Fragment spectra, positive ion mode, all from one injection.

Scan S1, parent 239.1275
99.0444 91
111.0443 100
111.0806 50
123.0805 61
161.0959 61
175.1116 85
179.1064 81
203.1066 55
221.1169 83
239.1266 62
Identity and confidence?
Ion formula C13H19O4+; adduct and structure open. Observed at 300 s.
Annotated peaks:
- m/z 99.0444 C5H7O2+ loss of C8H12O2
- m/z 111.0443 C6H7O2+ loss of C7H12O2
- m/z 111.0806 C7H11O+ loss of C6H8O3
- m/z 161.0959 C11H13O+ loss of C2H6O3
- m/z 175.1116 C12H15O+ loss of CH2O2 + H2O
- m/z 179.1064 C11H15O2+ loss of C2H4O2
- m/z 203.1066 C13H15O2+ loss of 2 H2O
- m/z 221.1169 C13H17O3+ loss of H2O
- m/z 239.1266 precursor

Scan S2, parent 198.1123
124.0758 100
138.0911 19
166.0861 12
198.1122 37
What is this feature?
Ion C10H16NO3+, likely [M+H]+ of C10H15NO3; structure open. Observed at 302 s.
Annotated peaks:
- m/z 124.0758 C7H10NO+ loss of C3H6O2
- m/z 138.0911 C8H12NO+ loss of C2H4O2
- m/z 166.0861 C9H12NO2+ loss of CH4O
- m/z 198.1122 precursor

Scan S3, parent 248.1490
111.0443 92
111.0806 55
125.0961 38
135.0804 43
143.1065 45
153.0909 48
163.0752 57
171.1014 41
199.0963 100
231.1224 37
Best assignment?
Ion C11H22NO5+, likely [M+NH4]+ of C11H18O5; structure open. Observed at 300 s.
Annotated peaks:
- m/z 111.0443 C6H7O2+ loss of C5H15NO3
- m/z 111.0806 C7H11O+ loss of C4H11NO4
- m/z 135.0804 C9H11O+ loss of C2H11NO4
- m/z 143.1065 C8H15O2+ loss of C3H7NO3
- m/z 153.0909 C9H13O2+ loss of C2H9NO3
- m/z 163.0752 C10H11O2+ loss of CH11NO3
- m/z 171.1014 C9H15O3+ loss of C2H7NO2
- m/z 199.0963 C10H15O4+ loss of CH7NO
- m/z 231.1224 C11H19O5+ loss of NH3

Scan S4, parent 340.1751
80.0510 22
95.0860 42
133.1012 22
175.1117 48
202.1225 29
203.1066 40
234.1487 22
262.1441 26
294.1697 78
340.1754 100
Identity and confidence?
Ion formula C17H26NO6+; adduct and structure open. Observed at 310 s.
Annotated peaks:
- m/z 95.0860 C7H11+
- m/z 175.1117 C12H15O+ loss of C5H11NO5
- m/z 202.1225 C13H16NO+ loss of C4H10O5
- m/z 203.1066 C13H15O2+ loss of C4H11NO4
- m/z 234.1487 C14H20NO2+ loss of C3H6O4
- m/z 262.1441 C15H20NO3+ loss of C2H6O3
- m/z 294.1697 C16H24NO4+ loss of CH2O2
- m/z 340.1754 precursor

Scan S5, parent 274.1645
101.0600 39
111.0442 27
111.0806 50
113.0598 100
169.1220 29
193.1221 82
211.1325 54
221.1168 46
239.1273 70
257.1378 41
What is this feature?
Ion formula C13H24NO5+; adduct and structure open. Observed at 305 s.
Annotated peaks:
- m/z 101.0600 C5H9O2+ loss of C8H15NO3
- m/z 111.0442 C6H7O2+ loss of C7H17NO3
- m/z 111.0806 C7H11O+ loss of C6H13NO4
- m/z 113.0598 C6H9O2+ loss of C7H15NO3
- m/z 169.1220 C10H17O2+ loss of C3H7NO3
- m/z 193.1221 C12H17O2+ loss of CH7NO3
- m/z 211.1325 C12H19O3+ loss of CH5NO2
- m/z 221.1168 C13H17O3+ loss of 2 H2O + NH3
- m/z 239.1273 C13H19O4+ loss of H2O + NH3
- m/z 257.1378 C13H21O5+ loss of NH3

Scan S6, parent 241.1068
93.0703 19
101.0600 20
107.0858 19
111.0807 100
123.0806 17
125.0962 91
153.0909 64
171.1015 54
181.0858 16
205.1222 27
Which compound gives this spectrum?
Ion formula C12H17O5+; adduct and structure open. Observed at 313 s.
Annotated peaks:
- m/z 93.0703 C7H9+ loss of C5H8O5
- m/z 101.0600 C5H9O2+ loss of C7H8O3
- m/z 107.0858 C8H11+ loss of C4H6O5
- m/z 111.0807 C7H11O+ loss of C5H6O4
- m/z 153.0909 C9H13O2+ loss of C3H4O3
- m/z 171.1015 C9H15O3+ loss of C3H2O2
- m/z 181.0858 C10H13O3+ loss of C2H4O2

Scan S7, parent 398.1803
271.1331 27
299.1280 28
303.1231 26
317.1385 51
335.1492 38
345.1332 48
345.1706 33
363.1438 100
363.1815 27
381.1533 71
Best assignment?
Ion C19H28NO8+, likely [M+NH4]+ of C19H24O8; structure open. Observed at 316 s.
Annotated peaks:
- m/z 271.1331 C17H19O3+ loss of C2H9NO5
- m/z 299.1280 C18H19O4+ loss of CH9NO4
- m/z 303.1231 C17H19O5+ loss of C2H9NO3
- m/z 317.1385 C18H21O5+ loss of CH7NO3
- m/z 335.1492 C18H23O6+ loss of CH5NO2
- m/z 345.1332 C19H21O6+ loss of 2 H2O + NH3
- m/z 363.1438 C19H23O7+ loss of H2O + NH3

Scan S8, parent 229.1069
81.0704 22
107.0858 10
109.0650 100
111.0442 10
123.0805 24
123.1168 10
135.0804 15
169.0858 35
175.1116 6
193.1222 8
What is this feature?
Ion C11H17O5+, likely [M+H]+ of C11H16O5; structure open. Observed at 311 s.
Annotated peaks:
- m/z 81.0704 C6H9+ loss of C5H8O5
- m/z 107.0858 C8H11+ loss of C3H6O5
- m/z 109.0650 C7H9O+ loss of C4H8O4
- m/z 111.0442 C6H7O2+ loss of C5H10O3
- m/z 135.0804 C9H11O+ loss of C2H6O4
- m/z 169.0858 C9H13O3+ loss of C2H4O2

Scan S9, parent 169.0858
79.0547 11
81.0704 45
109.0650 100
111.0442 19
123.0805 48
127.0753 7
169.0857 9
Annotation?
Ion formula C9H13O3+; adduct and structure open. Observed at 304 s.
Annotated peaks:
- m/z 79.0547 C6H7+ loss of C3H6O3
- m/z 81.0704 C6H9+ loss of C3H4O3
- m/z 109.0650 C7H9O+ loss of C2H4O2
- m/z 111.0442 C6H7O2+ loss of C3H6O
- m/z 127.0753 C7H11O2+ loss of C2H2O
- m/z 169.0857 precursor

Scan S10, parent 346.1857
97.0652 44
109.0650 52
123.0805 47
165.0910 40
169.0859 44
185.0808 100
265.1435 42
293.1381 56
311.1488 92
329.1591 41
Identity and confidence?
Ion C16H28NO7+, likely [M+NH4]+ of C16H24O7; structure open. Observed at 316 s.
Annotated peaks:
- m/z 97.0652 C6H9O+
- m/z 109.0650 C7H9O+
- m/z 165.0910 C10H13O2+ loss of C6H15NO5
- m/z 169.0859 C9H13O3+ loss of C7H15NO4
- m/z 185.0808 C9H13O4+ loss of C7H15NO3
- m/z 265.1435 C15H21O4+ loss of CH7NO3
- m/z 293.1381 C16H21O5+ loss of 2 H2O + NH3
- m/z 311.1488 C16H23O6+ loss of H2O + NH3
- m/z 329.1591 C16H25O7+ loss of NH3

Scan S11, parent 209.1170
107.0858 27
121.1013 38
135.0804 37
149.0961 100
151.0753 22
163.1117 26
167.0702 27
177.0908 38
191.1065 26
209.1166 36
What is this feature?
Ion formula C12H17O3+; adduct and structure open. Observed at 301 s.
Annotated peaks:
- m/z 107.0858 C8H11+ loss of C4H6O3
- m/z 135.0804 C9H11O+ loss of C3H6O2
- m/z 149.0961 C10H13O+ loss of C2H4O2
- m/z 151.0753 C9H11O2+ loss of C3H6O
- m/z 163.1117 C11H15O+ loss of CH2O2
- m/z 167.0702 C9H11O3+ loss of C3H6
- m/z 177.0908 C11H13O2+ loss of CH4O
- m/z 191.1065 C12H15O2+ loss of H2O
- m/z 209.1166 precursor

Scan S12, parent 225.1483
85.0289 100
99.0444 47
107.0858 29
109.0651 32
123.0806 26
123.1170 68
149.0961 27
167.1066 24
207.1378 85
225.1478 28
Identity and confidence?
Ion formula C13H21O3+; adduct and structure open. Observed at 311 s.
Annotated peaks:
- m/z 85.0289 C4H5O2+ loss of C9H16O
- m/z 99.0444 C5H7O2+ loss of C8H14O
- m/z 107.0858 C8H11+ loss of C5H10O3
- m/z 109.0651 C7H9O+ loss of C6H12O2
- m/z 149.0961 C10H13O+ loss of C3H8O2
- m/z 167.1066 C10H15O2+ loss of C3H6O
- m/z 207.1378 C13H19O2+ loss of H2O
- m/z 225.1478 precursor

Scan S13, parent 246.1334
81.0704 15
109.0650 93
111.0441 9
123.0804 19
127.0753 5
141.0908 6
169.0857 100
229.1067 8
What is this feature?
Ion C11H20NO5+, likely [M+NH4]+ of C11H16O5; structure open. Observed at 304 s.
Annotated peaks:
- m/z 81.0704 C6H9+ loss of C5H11NO5
- m/z 109.0650 C7H9O+ loss of C4H11NO4
- m/z 111.0441 C6H7O2+ loss of C5H13NO3
- m/z 127.0753 C7H11O2+ loss of C4H9NO3
- m/z 141.0908 C8H13O2+ loss of C3H7NO3
- m/z 169.0857 C9H13O3+ loss of C2H7NO2
- m/z 229.1067 C11H17O5+ loss of NH3

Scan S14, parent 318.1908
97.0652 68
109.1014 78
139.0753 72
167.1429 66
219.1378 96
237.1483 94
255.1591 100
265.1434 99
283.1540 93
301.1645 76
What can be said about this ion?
Ion formula C15H28NO6+; adduct and structure open. Observed at 313 s.
Annotated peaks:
- m/z 97.0652 C6H9O+
- m/z 109.1014 C8H13+
- m/z 139.0753 C8H11O2+ loss of C7H17NO4
- m/z 167.1429 C11H19O+ loss of C4H9NO5
- m/z 219.1378 C14H19O2+ loss of CH9NO4
- m/z 237.1483 C14H21O3+ loss of CH7NO3
- m/z 255.1591 C14H23O4+ loss of CH5NO2
- m/z 265.1434 C15H21O4+ loss of 2 H2O + NH3
- m/z 283.1540 C15H23O5+ loss of H2O + NH3
- m/z 301.1645 C15H25O6+ loss of NH3

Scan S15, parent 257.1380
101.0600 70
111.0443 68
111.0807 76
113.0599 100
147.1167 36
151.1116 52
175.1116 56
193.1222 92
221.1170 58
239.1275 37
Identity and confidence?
Ion formula C13H21O5+; adduct and structure open. Observed at 301 s.
Annotated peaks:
- m/z 101.0600 C5H9O2+ loss of C8H12O3
- m/z 111.0443 C6H7O2+ loss of C7H14O3
- m/z 111.0807 C7H11O+ loss of C6H10O4
- m/z 113.0599 C6H9O2+ loss of C7H12O3
- m/z 147.1167 C11H15+ loss of C2H6O5
- m/z 151.1116 C10H15O+ loss of C3H6O4
- m/z 175.1116 C12H15O+ loss of CH6O4
- m/z 193.1222 C12H17O2+ loss of CH2O2 + H2O
- m/z 221.1170 C13H17O3+ loss of 2 H2O
- m/z 239.1275 C13H19O4+ loss of H2O

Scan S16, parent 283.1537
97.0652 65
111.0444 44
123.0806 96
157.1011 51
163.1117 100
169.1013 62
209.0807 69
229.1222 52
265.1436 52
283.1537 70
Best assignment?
Ion formula C15H23O5+; adduct and structure open. Observed at 306 s.
Annotated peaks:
- m/z 97.0652 C6H9O+ loss of C9H14O4
- m/z 111.0444 C6H7O2+ loss of C9H16O3
- m/z 157.1011 C12H13+ loss of C3H10O5
- m/z 163.1117 C11H15O+ loss of C4H8O4
- m/z 169.1013 C13H13+ loss of C2H10O5
- m/z 209.0807 C11H13O4+ loss of C4H10O
- m/z 229.1222 C15H17O2+ loss of 3 H2O
- m/z 265.1436 C15H21O4+ loss of H2O
- m/z 283.1537 precursor

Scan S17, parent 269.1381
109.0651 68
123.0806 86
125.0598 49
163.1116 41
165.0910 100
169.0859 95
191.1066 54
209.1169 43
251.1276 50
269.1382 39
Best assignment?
Ion formula C14H21O5+; adduct and structure open. Observed at 316 s.
Annotated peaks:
- m/z 109.0651 C7H9O+ loss of C7H12O4
- m/z 125.0598 C7H9O2+ loss of C7H12O3
- m/z 163.1116 C11H15O+ loss of C3H6O4
- m/z 165.0910 C10H13O2+ loss of C4H8O3
- m/z 169.0859 C9H13O3+ loss of C5H8O2
- m/z 191.1066 C12H15O2+ loss of C2H6O3
- m/z 209.1169 C12H17O3+ loss of C2H4O2
- m/z 251.1276 C14H19O4+ loss of H2O
- m/z 269.1382 precursor

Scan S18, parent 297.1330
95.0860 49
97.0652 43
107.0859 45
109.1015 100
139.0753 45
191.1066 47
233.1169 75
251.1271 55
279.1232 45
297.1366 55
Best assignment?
Ion formula C15H21O6+; adduct and structure open. Observed at 320 s.
Annotated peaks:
- m/z 95.0860 C7H11+
- m/z 97.0652 C6H9O+
- m/z 107.0859 C8H11+ loss of C7H10O6
- m/z 109.1015 C8H13+ loss of C7H8O6
- m/z 139.0753 C8H11O2+ loss of C7H10O4
- m/z 191.1066 C12H15O2+ loss of C3H6O4
- m/z 233.1169 C14H17O3+ loss of CH2O2 + H2O
- m/z 251.1271 C14H19O4+ loss of CH2O2
- m/z 279.1232 C15H19O5+ loss of H2O
- m/z 297.1366 precursor

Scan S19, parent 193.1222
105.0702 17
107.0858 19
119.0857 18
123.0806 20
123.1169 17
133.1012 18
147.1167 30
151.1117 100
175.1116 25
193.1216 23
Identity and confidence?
Ion formula C12H17O2+; adduct and structure open. Co-elutes with S15, which gives this ion as a fragment: possibly formed in the source. Observed at 302 s.
Annotated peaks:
- m/z 105.0702 C8H9+ loss of C4H8O2
- m/z 107.0858 C8H11+ loss of C4H6O2
- m/z 119.0857 C9H11+ loss of C3H6O2
- m/z 147.1167 C11H15+ loss of CH2O2
- m/z 151.1117 C10H15O+ loss of C2H2O
- m/z 175.1116 C12H15O+ loss of H2O
- m/z 193.1216 precursor

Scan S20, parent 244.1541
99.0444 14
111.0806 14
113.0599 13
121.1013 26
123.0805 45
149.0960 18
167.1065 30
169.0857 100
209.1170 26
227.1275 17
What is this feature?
Ion formula C12H22NO4+; adduct and structure open. Observed at 305 s.
Annotated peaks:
- m/z 99.0444 C5H7O2+ loss of C7H15NO2
- m/z 111.0806 C7H11O+ loss of C5H11NO3
- m/z 113.0599 C6H9O2+ loss of C6H13NO2
- m/z 149.0960 C10H13O+ loss of C2H9NO3
- m/z 167.1065 C10H15O2+ loss of C2H7NO2
- m/z 169.0857 C9H13O3+ loss of C3H9NO
- m/z 209.1170 C12H17O3+ loss of H2O + NH3
- m/z 227.1275 C12H19O4+ loss of NH3

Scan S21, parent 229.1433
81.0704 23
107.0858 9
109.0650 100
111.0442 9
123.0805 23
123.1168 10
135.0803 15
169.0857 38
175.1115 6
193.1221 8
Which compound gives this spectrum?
Ion C12H21O4+, likely [M+H]+ of C12H20O4; structure open. Observed at 312 s.
Annotated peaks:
- m/z 81.0704 C6H9+ loss of C6H12O4
- m/z 107.0858 C8H11+ loss of C4H10O4
- m/z 109.0650 C7H9O+ loss of C5H12O3
- m/z 111.0442 C6H7O2+ loss of C6H14O2
- m/z 135.0803 C9H11O+ loss of C3H10O3
- m/z 169.0857 C9H13O3+ loss of C3H8O
- m/z 175.1115 C12H15O+ loss of 3 H2O
- m/z 193.1221 C12H17O2+ loss of 2 H2O

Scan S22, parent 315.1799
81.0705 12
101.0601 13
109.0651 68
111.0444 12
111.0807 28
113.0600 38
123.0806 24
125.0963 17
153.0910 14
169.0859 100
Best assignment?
Ion formula C16H27O6+; adduct and structure open. Observed at 302 s.
Annotated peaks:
- m/z 81.0705 C6H9+
- m/z 101.0601 C5H9O2+
- m/z 109.0651 C7H9O+
- m/z 111.0444 C6H7O2+
- m/z 111.0807 C7H11O+
- m/z 113.0600 C6H9O2+
- m/z 153.0910 C9H13O2+ loss of C7H14O4
- m/z 169.0859 C9H13O3+ loss of C7H14O3

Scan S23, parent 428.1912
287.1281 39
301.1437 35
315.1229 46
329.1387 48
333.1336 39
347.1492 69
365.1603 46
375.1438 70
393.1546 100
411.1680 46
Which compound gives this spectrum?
Ion C20H30NO9+, likely [M+NH4]+ of C20H26O9; structure open. Observed at 309 s.
Annotated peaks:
- m/z 287.1281 C17H19O4+ loss of C3H11NO5
- m/z 301.1437 C18H21O4+ loss of C2H9NO5
- m/z 315.1229 C18H19O5+ loss of C2H11NO4
- m/z 329.1387 C19H21O5+ loss of CH9NO4
- m/z 333.1336 C18H21O6+ loss of C2H9NO3
- m/z 347.1492 C19H23O6+ loss of CH7NO3
- m/z 365.1603 C19H25O7+ loss of CH5NO2
- m/z 375.1438 C20H23O7+ loss of 2 H2O + NH3
- m/z 393.1546 C20H25O8+ loss of H2O + NH3

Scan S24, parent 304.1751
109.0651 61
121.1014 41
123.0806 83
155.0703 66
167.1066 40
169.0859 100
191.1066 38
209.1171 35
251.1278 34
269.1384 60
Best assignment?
Ion formula C14H26NO6+; adduct and structure open. Observed at 311 s.
Annotated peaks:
- m/z 109.0651 C7H9O+ loss of C7H17NO5
- m/z 155.0703 C8H11O3+ loss of C6H15NO3
- m/z 167.1066 C10H15O2+ loss of C4H11NO4
- m/z 169.0859 C9H13O3+ loss of C5H13NO3
- m/z 191.1066 C12H15O2+ loss of C2H11NO4
- m/z 209.1171 C12H17O3+ loss of C2H9NO3
- m/z 251.1278 C14H19O4+ loss of 2 H2O + NH3
- m/z 269.1384 C14H21O5+ loss of H2O + NH3

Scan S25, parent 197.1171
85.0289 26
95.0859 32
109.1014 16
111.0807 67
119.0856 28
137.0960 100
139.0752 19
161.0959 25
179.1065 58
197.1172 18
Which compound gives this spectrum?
Ion formula C11H17O3+; adduct and structure open. Observed at 305 s.
Annotated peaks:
- m/z 85.0289 C4H5O2+ loss of C7H12O
- m/z 95.0859 C7H11+ loss of C4H6O3
- m/z 109.1014 C8H13+ loss of C3H4O3
- m/z 111.0807 C7H11O+ loss of C4H6O2
- m/z 119.0856 C9H11+ loss of C2H6O3
- m/z 139.0752 C8H11O2+ loss of C3H6O
- m/z 161.0959 C11H13O+ loss of 2 H2O
- m/z 179.1065 C11H15O2+ loss of H2O
- m/z 197.1172 precursor

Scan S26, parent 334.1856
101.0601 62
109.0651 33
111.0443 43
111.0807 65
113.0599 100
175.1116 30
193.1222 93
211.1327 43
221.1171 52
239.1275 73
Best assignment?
Ion formula C15H28NO7+; adduct and structure open. Observed at 313 s.
Annotated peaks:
- m/z 101.0601 C5H9O2+
- m/z 109.0651 C7H9O+
- m/z 111.0443 C6H7O2+
- m/z 111.0807 C7H11O+
- m/z 113.0599 C6H9O2+
- m/z 175.1116 C12H15O+ loss of C3H13NO6
- m/z 193.1222 C12H17O2+ loss of C3H11NO5
- m/z 211.1327 C12H19O3+ loss of C3H9NO4
- m/z 221.1171 C13H17O3+ loss of C2H11NO4
- m/z 239.1275 C13H19O4+ loss of C2H9NO3

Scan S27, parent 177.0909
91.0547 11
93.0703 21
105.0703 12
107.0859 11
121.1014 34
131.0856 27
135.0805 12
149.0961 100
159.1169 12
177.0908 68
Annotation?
Ion formula C11H13O2+; adduct and structure open. Observed at 306 s.
Annotated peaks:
- m/z 91.0547 C7H7+ loss of C4H6O2
- m/z 93.0703 C7H9+ loss of C4H4O2
- m/z 105.0703 C8H9+ loss of C3H4O2
- m/z 107.0859 C8H11+ loss of C3H2O2
- m/z 131.0856 C10H11+ loss of CH2O2
- m/z 135.0805 C9H11O+ loss of C2H2O
- m/z 149.0961 C10H13O+ loss of CO
- m/z 177.0908 precursor

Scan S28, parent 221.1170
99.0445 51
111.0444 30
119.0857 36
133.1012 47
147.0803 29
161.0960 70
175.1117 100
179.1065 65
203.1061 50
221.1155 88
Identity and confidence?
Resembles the [M+H-H2O]+ spectrum of artemisinin (CC1CCC2C(C)C(=O)OC3OC4(C)CCC1C32OO4, m/z 265.1434); the precursor differs by -C2H4O. That gives C13H17O3+. The link is tentative. Observed at 303 s.
Annotated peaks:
- m/z 99.0445 C5H7O2+ loss of C8H10O
- m/z 119.0857 C9H11+ loss of C4H6O3
- m/z 147.0803 C10H11O+ loss of C3H6O2
- m/z 161.0960 C11H13O+ loss of C2H4O2
- m/z 175.1117 C12H15O+ loss of CH2O2
- m/z 179.1065 C11H15O2+ loss of C2H2O
- m/z 203.1061 C13H15O2+ loss of H2O
- m/z 221.1155 precursor

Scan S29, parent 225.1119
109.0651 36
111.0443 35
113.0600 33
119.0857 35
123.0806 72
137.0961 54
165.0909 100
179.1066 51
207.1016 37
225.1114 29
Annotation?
Ion formula C12H17O4+; adduct and structure open. Observed at 299 s.
Annotated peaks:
- m/z 109.0651 C7H9O+ loss of C5H8O3
- m/z 111.0443 C6H7O2+ loss of C6H10O2
- m/z 113.0600 C6H9O2+ loss of C6H8O2
- m/z 119.0857 C9H11+ loss of C3H6O4
- m/z 165.0909 C10H13O2+ loss of C2H4O2
- m/z 179.1066 C11H15O2+ loss of CH2O2
- m/z 207.1016 C12H15O3+ loss of H2O
- m/z 225.1114 precursor

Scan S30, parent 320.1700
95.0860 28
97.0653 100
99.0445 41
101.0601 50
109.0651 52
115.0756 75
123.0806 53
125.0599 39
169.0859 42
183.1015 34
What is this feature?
Ion C14H26NO7+, likely [M+NH4]+ of C14H22O7; structure open. Observed at 308 s.
Annotated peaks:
- m/z 95.0860 C7H11+
- m/z 97.0653 C6H9O+
- m/z 99.0445 C5H7O2+
- m/z 101.0601 C5H9O2+
- m/z 109.0651 C7H9O+
- m/z 115.0756 C6H11O2+
- m/z 125.0599 C7H9O2+ loss of C7H17NO5
- m/z 169.0859 C9H13O3+ loss of C5H13NO4
- m/z 183.1015 C10H15O3+ loss of C4H11NO4

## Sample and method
Source given for the study: environmental samples
MS platform: Q Exactive
Study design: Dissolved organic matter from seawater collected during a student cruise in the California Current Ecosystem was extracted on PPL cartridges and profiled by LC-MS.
Material: seawater dissolved organic matter
Extract: solid-phase extraction, PPL cartridge
Setting: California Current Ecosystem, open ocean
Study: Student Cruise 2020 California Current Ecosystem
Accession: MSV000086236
